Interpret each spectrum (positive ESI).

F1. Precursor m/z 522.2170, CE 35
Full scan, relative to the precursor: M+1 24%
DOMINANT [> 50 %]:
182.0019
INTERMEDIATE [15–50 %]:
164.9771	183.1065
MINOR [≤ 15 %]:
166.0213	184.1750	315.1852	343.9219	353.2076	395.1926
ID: Formula C26H29FN7O2P ([M+H]+), rings plus double bonds: 16. No structure assigned. Elutes at 18.3 min.

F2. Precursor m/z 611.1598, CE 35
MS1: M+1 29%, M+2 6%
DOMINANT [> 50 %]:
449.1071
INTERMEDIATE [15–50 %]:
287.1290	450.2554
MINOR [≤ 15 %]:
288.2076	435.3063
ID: Composition C27H31O16+; not identified further. (p = 0.93). Elutes at 36.0 min.
Candidates, with the chance of each: Luteolin-7,3'-di-O-glucoside, O=c1cc(-c2ccc(O)c(OC3OC(CO)C(O)C(O)C3O)c2)oc2cc(OC3OC(CO)C(O)C(O)C3O)cc(O)c12 as [M+H]+, p=7% | OCC1OC(Oc2ccc(-c3[o+]c4cc(O)cc(O)c4cc3OC3OC(CO)C(O)C(O)C3O)cc2O)C(O)C(O)C1O as [M]+, p=3% | not listed, p=90%
Annotated peaks: 287.1290 C17H19O4+ | 449.1071 C21H21O11+

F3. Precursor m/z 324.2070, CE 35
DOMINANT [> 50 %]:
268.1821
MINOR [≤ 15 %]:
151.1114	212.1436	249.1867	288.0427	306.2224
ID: Composition C20H26N3O+; not identified further. (p = 0.95). Elutes at 44.3 min.

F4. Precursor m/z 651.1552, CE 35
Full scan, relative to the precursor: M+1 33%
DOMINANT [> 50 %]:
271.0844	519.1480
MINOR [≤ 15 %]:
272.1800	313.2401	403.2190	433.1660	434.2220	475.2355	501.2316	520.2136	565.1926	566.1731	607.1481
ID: Level 4: C32H31F3N2O5S | [M+K]+. Elutes at 48.8 min.
Annotated peaks: 272.1800 C18H23FN+

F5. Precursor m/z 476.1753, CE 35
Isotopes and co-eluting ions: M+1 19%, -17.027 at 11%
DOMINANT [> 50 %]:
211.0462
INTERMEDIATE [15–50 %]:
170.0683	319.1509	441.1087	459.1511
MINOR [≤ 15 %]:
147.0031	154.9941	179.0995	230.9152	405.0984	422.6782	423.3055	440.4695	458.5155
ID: Precursor ion composition C19H28F2N5O5S+; no structure assigned. Elutes at 52.4 min.
Annotated peaks: 179.0995 C7H13F2N2O+ | 459.1511 C19H25F2N4O5S+

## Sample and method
Listed for the study as a whole: Petroselinum crispum, blank sample
Mass spectrometer: LTQ-FT (Thermo Fisher Scientific)
This injection: cultivar: Paramount; tissue: root; organism: Petroselinum crispum
Title: LC-MS analysis of parsley
Repository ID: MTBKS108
